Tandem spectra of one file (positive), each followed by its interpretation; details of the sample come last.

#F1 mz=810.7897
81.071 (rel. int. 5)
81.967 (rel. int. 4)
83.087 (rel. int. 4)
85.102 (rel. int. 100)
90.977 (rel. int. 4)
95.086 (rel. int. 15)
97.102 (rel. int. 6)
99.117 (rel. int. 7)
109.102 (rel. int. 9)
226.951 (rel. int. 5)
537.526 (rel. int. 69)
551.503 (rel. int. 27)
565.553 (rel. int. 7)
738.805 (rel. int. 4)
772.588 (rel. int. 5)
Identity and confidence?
Level 3: C51H100O5 | [M+NH4]+ | TG O-48:0 or isomer. Sum composition; the individual chains are not resolved. Elutes at 34.2 min.
Assigned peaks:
  81.071 = C6H9+
  85.102 = C6H13+
  97.102 = C7H13+
  99.117 = C7H15+
  537.526 = C35H69O3+

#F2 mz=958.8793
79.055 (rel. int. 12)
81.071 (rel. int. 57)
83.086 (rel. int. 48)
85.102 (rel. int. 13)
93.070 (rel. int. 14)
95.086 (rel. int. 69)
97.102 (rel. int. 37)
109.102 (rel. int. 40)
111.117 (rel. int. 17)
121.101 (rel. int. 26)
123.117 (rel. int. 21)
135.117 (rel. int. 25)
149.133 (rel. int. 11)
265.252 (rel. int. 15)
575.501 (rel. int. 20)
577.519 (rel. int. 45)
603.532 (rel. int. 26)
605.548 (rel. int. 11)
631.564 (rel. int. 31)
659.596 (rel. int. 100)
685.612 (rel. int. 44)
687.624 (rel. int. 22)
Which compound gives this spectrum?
[M+NH4]+ of TG 58:3, C61H112O6 (rule-based lipid annotation). Elutes at 34.2 min.
Assigned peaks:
  79.055 = C6H7+
  81.071 = C6H9+
  83.086 = C6H11+
  85.102 = C6H13+
  93.070 = C7H9+
  95.086 = C7H11+
  97.102 = C7H13+
  109.102 = C8H13+
  111.117 = C8H15+
  121.101 = C9H13+
  123.117 = C9H15+
  135.117 = C10H15+
  149.133 = C11H17+
  577.519 = C37H69O4+

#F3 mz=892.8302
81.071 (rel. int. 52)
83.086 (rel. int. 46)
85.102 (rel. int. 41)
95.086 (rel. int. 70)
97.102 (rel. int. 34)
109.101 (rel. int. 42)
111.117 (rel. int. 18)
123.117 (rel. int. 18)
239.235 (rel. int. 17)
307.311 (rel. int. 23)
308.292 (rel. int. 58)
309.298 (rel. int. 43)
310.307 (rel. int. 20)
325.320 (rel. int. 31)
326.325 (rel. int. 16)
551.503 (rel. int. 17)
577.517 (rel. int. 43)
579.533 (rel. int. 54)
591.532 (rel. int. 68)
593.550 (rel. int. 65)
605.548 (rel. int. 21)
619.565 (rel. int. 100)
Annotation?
Lipid: TG 53:1 (C56H106O6, [M+NH4]+). Elutes at 34.2 min.
Assigned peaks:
  81.071 = C6H9+
  83.086 = C6H11+
  85.102 = C6H13+
  95.086 = C7H11+
  97.102 = C7H13+
  109.101 = C8H13+
  111.117 = C8H15+
  123.117 = C9H15+

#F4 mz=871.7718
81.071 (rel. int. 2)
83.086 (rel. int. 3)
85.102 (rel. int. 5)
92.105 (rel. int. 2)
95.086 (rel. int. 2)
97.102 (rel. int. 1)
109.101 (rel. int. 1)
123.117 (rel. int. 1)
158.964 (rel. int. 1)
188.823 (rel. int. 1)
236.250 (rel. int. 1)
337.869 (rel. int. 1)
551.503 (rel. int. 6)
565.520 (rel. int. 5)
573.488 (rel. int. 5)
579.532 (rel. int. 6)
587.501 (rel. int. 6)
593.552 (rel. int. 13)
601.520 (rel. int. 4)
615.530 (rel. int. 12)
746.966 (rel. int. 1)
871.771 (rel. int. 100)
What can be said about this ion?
Best ion formula, uncertain: C54H104NaO6+. Elutes at 34.3 min.
Assigned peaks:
  81.071 = C6H9+
  83.086 = C6H11+
  85.102 = C6H13+
  95.086 = C7H11+
  97.102 = C7H13+
  109.101 = C8H13+
  123.117 = C9H15+
  551.503 = C33H68NaO4+
  573.488 = C35H66NaO4+
  579.532 = C35H72NaO4+
  587.501 = C36H68NaO4+
  601.520 = C37H70NaO4+
  871.771 = C54H104NaO6+ (precursor)

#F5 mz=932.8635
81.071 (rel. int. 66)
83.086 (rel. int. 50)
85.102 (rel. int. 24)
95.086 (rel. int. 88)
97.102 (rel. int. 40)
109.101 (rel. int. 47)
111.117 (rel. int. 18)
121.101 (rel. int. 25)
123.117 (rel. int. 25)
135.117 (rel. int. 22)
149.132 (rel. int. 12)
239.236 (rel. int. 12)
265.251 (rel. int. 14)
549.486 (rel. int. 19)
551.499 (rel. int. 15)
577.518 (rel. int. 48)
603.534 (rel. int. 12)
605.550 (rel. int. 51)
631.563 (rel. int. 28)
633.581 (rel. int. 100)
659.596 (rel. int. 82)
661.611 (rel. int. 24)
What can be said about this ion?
Lipid: TG 56:2 (C59H110O6, [M+NH4]+). Only the total of carbons and double bonds is known. Elutes at 34.4 min.
Assigned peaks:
  81.071 = C6H9+
  83.086 = C6H11+
  85.102 = C6H13+
  95.086 = C7H11+
  97.102 = C7H13+
  109.101 = C8H13+
  111.117 = C8H15+
  121.101 = C9H13+
  123.117 = C9H15+
  135.117 = C10H15+
  149.132 = C11H17+

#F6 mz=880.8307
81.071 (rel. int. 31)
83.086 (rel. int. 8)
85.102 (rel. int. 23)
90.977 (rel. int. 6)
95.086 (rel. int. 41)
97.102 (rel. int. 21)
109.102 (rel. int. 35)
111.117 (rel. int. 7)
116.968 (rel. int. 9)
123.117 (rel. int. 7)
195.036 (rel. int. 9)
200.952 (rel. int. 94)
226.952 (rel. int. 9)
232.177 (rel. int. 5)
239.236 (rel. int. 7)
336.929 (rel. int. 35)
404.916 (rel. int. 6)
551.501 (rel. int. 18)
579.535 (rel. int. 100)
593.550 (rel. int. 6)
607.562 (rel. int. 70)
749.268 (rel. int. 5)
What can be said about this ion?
triacylglycerol; TG 52:0; C55H106O6; [M+NH4]+. Sum composition; the individual chains are not resolved. Elutes at 34.5 min.
Assigned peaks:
  81.071 = C6H9+
  83.086 = C6H11+
  85.102 = C6H13+
  95.086 = C7H11+
  97.102 = C7H13+
  109.102 = C8H13+
  111.117 = C8H15+
  123.117 = C9H15+
  579.535 = C37H71O4+

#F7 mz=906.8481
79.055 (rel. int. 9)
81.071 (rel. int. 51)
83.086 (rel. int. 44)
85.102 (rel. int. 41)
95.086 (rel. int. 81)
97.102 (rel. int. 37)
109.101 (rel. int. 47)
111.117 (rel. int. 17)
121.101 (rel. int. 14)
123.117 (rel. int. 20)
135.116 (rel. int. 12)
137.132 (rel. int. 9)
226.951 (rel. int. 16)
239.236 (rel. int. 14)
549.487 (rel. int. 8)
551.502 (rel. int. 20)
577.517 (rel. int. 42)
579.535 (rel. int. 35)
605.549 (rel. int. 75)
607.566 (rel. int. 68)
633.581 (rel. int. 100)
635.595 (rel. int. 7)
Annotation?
Level 3: TG 54:1 | C57H108O6 | [M+NH4]+. Sum composition; the individual chains are not resolved. Elutes at 34.6 min.
Assigned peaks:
  79.055 = C6H7+
  81.071 = C6H9+
  83.086 = C6H11+
  85.102 = C6H13+
  95.086 = C7H11+
  97.102 = C7H13+
  109.101 = C8H13+
  111.117 = C8H15+
  121.101 = C9H13+
  123.117 = C9H15+
  135.116 = C10H15+
  137.132 = C10H17+
  579.535 = C37H71O4+

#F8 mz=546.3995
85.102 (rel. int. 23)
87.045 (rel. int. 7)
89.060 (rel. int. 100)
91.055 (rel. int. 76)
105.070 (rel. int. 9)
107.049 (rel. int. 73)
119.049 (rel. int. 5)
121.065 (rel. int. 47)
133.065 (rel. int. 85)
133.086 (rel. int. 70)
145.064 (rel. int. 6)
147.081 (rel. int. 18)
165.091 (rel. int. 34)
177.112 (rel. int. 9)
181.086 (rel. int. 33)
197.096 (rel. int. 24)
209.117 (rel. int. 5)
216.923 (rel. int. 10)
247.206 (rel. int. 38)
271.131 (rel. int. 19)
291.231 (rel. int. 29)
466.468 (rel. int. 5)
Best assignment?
Likely formula C29H52O8 ([M+NH4]+, ion C29H56NO8+). Class: Phenol ethers. Elutes at 34.7 min.
Assigned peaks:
  85.102 = C6H13+
  87.045 = C4H7O2+
  91.055 = C7H7+
  105.070 = C8H9+
  107.049 = C7H7O+
  119.049 = C8H7O+
  121.065 = C8H9O+
  133.065 = C9H9O+
  145.064 = C10H9O+
  147.081 = C10H11O+
  165.091 = C10H13O2+
  181.086 = C10H13O3+
  197.096 = C14H13O+
Candidates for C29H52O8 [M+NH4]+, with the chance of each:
  CCCCCCCCCc1ccc(OCCOCCOCCOCCOCCOCCOCCO)cc1 (45%)
  CCCCCCCCCc1ccccc1OCCOCCOCCOCCOCCOCCOCCO (21%)
  something else (34%)

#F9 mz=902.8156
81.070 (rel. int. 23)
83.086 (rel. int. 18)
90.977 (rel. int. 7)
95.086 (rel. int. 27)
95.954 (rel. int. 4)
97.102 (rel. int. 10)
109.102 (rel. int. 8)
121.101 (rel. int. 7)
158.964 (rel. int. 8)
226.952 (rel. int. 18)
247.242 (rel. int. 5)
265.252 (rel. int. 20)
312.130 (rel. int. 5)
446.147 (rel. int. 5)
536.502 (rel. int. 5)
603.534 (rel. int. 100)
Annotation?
Ion formula C55H109NNaO6+; adduct and structure open. This ion alone may not settle the call. Elutes at 34.7 min.
Assigned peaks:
  81.070 = C6H9+
  83.086 = C6H11+
  95.086 = C7H11+
  97.102 = C7H13+
  109.102 = C8H13+
  121.101 = C9H13+
  265.252 = C16H34NaO+
  536.502 = C32H67NNaO3+
  603.534 = C37H72NaO4+

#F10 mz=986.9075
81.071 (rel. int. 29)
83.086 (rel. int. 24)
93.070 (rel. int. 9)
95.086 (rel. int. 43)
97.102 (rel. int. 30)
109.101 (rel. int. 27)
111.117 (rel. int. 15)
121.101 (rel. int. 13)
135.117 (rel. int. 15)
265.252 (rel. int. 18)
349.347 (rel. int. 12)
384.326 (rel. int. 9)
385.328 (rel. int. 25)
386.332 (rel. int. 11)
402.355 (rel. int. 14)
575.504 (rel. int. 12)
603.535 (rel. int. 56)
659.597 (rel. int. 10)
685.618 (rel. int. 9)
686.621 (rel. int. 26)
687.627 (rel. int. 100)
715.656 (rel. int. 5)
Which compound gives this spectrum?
[M+NH4]+ of TG 60:3, C63H116O6 (rule-based lipid annotation). Only the total of carbons and double bonds is known. Elutes at 34.8 min.
Assigned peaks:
  81.071 = C6H9+
  83.086 = C6H11+
  93.070 = C7H9+
  95.086 = C7H11+
  97.102 = C7H13+
  109.101 = C8H13+
  111.117 = C8H15+
  121.101 = C9H13+
  135.117 = C10H15+
  349.347 = C24H45O+
  575.504 = C37H67O4+
  686.621 = C45H82O4+•

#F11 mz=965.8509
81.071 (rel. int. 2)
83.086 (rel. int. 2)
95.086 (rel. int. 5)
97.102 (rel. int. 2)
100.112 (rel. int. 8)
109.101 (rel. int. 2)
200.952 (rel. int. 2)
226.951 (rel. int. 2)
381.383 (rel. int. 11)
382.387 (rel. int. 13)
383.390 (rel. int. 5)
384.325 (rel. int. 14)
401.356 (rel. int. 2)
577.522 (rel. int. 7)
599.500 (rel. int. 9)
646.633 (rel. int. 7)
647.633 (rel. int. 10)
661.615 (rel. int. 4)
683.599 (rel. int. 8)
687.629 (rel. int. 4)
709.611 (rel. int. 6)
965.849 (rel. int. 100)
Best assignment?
Best ion formula, uncertain: C61H114NaO6+. Elutes at 34.9 min.
Assigned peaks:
  81.071 = C6H9+
  83.086 = C6H11+
  95.086 = C7H11+
  97.102 = C7H13+
  109.101 = C8H13+
  577.522 = C37H69O4+
  647.633 = C41H84NaO3+
  965.849 = C61H114NaO6+ (precursor)

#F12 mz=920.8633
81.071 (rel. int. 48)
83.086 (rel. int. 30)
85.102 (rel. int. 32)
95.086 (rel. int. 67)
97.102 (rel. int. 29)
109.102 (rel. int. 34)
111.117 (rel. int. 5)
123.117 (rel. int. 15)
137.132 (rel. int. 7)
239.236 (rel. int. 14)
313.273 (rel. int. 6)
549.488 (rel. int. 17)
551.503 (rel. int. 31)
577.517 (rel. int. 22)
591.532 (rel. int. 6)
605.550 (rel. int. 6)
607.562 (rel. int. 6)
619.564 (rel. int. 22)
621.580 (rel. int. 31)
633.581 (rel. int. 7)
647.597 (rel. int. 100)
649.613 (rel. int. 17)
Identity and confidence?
Level 3: TG 55:1 | C58H110O6 | [M+NH4]+. Only the total of carbons and double bonds is known. Elutes at 35.0 min.
Assigned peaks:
  81.071 = C6H9+
  83.086 = C6H11+
  85.102 = C6H13+
  95.086 = C7H11+
  97.102 = C7H13+
  109.102 = C8H13+
  111.117 = C8H15+
  123.117 = C9H15+
  137.132 = C10H17+
  549.488 = C35H65O4+

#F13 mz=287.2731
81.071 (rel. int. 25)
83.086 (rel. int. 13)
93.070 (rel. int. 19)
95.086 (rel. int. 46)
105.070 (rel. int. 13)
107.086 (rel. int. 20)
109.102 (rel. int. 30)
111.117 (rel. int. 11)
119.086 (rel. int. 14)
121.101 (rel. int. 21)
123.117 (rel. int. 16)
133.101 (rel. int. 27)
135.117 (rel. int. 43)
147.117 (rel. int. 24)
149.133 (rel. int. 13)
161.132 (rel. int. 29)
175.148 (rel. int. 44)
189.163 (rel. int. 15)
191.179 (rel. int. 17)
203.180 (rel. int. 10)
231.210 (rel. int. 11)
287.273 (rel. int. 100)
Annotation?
Ion formula C21H35+; adduct and structure open. Elutes at 35.1 min.
Assigned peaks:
  81.071 = C6H9+
  83.086 = C6H11+
  93.070 = C7H9+ (loss of C14H26)
  95.086 = C7H11+ (loss of C14H24)
  105.070 = C8H9+ (loss of C13H26)
  107.086 = C8H11+ (loss of C13H24)
  109.102 = C8H13+ (loss of C13H22)
  111.117 = C8H15+ (loss of C13H20)
  119.086 = C9H11+ (loss of C12H24)
  121.101 = C9H13+ (loss of C12H22)
  123.117 = C9H15+ (loss of C12H20)
  133.101 = C10H13+ (loss of C11H22)
  135.117 = C10H15+ (loss of C11H20)
  147.117 = C11H15+ (loss of C10H20)
  149.133 = C11H17+ (loss of C10H18)
  161.132 = C12H17+ (loss of C9H18)
  175.148 = C13H19+ (loss of C8H16)
  191.179 = C14H23+ (loss of C7H12)
  203.180 = C15H23+ (loss of C6H12)
  287.273 = C21H35+ (precursor)

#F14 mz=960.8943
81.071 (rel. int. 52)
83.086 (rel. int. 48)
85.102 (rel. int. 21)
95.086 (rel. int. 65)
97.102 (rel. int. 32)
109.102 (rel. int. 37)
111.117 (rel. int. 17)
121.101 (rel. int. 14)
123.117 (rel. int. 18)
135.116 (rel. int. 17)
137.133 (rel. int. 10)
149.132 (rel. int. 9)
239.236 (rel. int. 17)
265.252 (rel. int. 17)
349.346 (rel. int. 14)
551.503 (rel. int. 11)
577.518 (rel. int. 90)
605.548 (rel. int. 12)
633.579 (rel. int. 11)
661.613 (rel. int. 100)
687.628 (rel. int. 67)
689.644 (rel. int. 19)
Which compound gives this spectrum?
Lipid: TG 58:2 (C61H114O6, [M+NH4]+). Sum composition; the individual chains are not resolved. Elutes at 35.1 min.
Assigned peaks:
  81.071 = C6H9+
  83.086 = C6H11+
  85.102 = C6H13+
  95.086 = C7H11+
  97.102 = C7H13+
  109.102 = C8H13+
  111.117 = C8H15+
  121.101 = C9H13+
  123.117 = C9H15+
  135.116 = C10H15+
  137.133 = C10H17+
  149.132 = C11H17+

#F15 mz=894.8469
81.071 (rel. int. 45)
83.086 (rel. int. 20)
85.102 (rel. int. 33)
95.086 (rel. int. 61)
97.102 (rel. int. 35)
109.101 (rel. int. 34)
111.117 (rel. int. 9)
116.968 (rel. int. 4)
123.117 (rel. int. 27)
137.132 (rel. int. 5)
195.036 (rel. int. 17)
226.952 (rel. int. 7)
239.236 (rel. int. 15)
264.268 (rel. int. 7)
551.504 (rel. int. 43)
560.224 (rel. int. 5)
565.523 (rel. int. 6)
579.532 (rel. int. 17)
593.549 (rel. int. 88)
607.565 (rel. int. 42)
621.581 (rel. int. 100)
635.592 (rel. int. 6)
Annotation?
triacylglycerol; TG 53:0; C56H108O6; [M+NH4]+. Elutes at 35.2 min.
Assigned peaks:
  81.071 = C6H9+
  83.086 = C6H11+
  85.102 = C6H13+
  95.086 = C7H11+
  97.102 = C7H13+
  109.101 = C8H13+
  111.117 = C8H15+
  123.117 = C9H15+
  137.132 = C10H17+
  551.504 = C35H67O4+
  565.523 = C36H69O4+

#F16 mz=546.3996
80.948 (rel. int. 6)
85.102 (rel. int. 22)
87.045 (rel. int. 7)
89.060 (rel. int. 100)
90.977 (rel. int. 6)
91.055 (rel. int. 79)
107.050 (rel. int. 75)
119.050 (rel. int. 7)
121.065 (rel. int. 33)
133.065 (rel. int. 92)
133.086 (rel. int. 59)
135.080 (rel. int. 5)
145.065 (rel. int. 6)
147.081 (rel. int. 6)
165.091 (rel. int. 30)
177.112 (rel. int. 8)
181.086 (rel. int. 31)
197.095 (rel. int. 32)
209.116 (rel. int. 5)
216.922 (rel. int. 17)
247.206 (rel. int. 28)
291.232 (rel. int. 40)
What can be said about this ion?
Likely formula C29H52O8 ([M+NH4]+, ion C29H56NO8+). Elutes at 35.4 min.
Assigned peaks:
  85.102 = C6H13+
  87.045 = C4H7O2+
  91.055 = C7H7+
  107.050 = C7H7O+
  119.050 = C8H7O+
  121.065 = C8H9O+
  133.065 = C9H9O+
  145.065 = C10H9O+
  147.081 = C10H11O+
  165.091 = C10H13O2+
  181.086 = C10H13O3+
Candidates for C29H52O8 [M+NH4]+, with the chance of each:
  CCCCCCCCCc1ccc(OCCOCCOCCOCCOCCOCCOCCO)cc1 (45%)
  CCCCCCCCCc1ccccc1OCCOCCOCCOCCOCCOCCOCCO (21%)
  something else (34%)

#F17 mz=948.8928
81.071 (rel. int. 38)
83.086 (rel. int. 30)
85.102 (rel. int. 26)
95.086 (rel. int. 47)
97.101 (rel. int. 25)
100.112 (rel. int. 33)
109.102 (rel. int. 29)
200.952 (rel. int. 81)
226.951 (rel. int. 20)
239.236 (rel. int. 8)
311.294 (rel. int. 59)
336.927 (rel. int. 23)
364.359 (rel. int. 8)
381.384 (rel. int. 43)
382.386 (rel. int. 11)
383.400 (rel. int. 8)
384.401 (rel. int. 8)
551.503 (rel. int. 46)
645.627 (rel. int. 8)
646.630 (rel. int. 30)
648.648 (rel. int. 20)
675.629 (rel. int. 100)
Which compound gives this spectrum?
Precursor ion composition C60H118NO6+; no structure assigned. Elutes at 35.5 min.
Assigned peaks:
  81.071 = C6H9+
  83.086 = C6H11+
  85.102 = C6H13+
  95.086 = C7H11+
  97.101 = C7H13+
  100.112 = C6H14N+
  109.102 = C8H13+
  364.359 = C24H46NO+

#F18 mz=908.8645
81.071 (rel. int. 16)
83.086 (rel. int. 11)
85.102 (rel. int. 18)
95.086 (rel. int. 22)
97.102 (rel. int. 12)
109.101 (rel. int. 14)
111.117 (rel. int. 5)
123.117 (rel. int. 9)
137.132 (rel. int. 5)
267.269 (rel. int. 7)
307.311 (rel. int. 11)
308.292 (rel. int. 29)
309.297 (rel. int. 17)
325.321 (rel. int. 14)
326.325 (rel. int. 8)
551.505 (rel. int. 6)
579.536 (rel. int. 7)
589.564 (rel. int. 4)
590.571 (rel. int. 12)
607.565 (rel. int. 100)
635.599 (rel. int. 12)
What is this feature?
Lipid: TG 54:0 (C57H110O6, [M+NH4]+). Sum composition; the individual chains are not resolved. Elutes at 35.8 min.
Assigned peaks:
  81.071 = C6H9+
  83.086 = C6H11+
  85.102 = C6H13+
  95.086 = C7H11+
  97.102 = C7H13+
  109.101 = C8H13+
  111.117 = C8H15+
  123.117 = C9H15+
  137.132 = C10H17+
  267.269 = C18H35O+
  551.505 = C35H67O4+
  579.536 = C37H71O4+
  635.599 = C41H79O4+

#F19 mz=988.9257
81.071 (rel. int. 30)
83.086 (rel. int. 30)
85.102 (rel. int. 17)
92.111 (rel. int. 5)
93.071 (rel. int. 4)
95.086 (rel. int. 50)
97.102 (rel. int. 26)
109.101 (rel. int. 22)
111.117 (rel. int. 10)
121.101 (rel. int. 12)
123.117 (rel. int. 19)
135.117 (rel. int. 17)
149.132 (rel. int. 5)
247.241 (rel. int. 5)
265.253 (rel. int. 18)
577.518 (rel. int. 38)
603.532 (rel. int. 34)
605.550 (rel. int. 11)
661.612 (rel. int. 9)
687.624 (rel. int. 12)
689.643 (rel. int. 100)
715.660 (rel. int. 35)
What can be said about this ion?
Lipid: TG 60:2 (C63H118O6, [M+NH4]+). Elutes at 35.9 min.
Assigned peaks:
  81.071 = C6H9+
  83.086 = C6H11+
  85.102 = C6H13+
  93.071 = C7H9+
  95.086 = C7H11+
  97.102 = C7H13+
  109.101 = C8H13+
  111.117 = C8H15+
  121.101 = C9H13+
  123.117 = C9H15+
  135.117 = C10H15+
  149.132 = C11H17+
  265.253 = C18H33O+

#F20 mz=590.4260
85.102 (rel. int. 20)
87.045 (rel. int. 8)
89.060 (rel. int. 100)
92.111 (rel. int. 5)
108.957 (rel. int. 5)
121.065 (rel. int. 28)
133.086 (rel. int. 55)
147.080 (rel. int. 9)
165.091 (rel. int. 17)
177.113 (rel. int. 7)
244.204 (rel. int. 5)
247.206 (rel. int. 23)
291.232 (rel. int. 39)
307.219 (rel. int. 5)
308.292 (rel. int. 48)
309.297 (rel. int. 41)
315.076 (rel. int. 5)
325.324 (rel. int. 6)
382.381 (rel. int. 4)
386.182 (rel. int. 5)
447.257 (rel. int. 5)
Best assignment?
Likely formula C31H56O9 ([M+NH4]+, ion C31H60NO9+). Elutes at 36.0 min.
Assigned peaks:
  85.102 = C6H13+
  87.045 = C4H7O2+
  121.065 = C8H9O+
  147.080 = C10H11O+
  165.091 = C10H13O2+
  247.206 = C17H27O+
Candidates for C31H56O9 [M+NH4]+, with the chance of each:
  CCCCCCCCCc1ccc(OCCOCCOCCOCCOCCOCCOCCOCCO)cc1 (52%)
  something else (48%)

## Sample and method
Source: Homo sapiens
Instrument: Exactive (Thermo Scientific)
Preparation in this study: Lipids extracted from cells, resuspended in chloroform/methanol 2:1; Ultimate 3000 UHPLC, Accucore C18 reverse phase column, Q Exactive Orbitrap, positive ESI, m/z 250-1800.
Run details: treatment: palmitate; material: hepatoma cells; strain: HepG2; extract: chloroform/methanol
Project: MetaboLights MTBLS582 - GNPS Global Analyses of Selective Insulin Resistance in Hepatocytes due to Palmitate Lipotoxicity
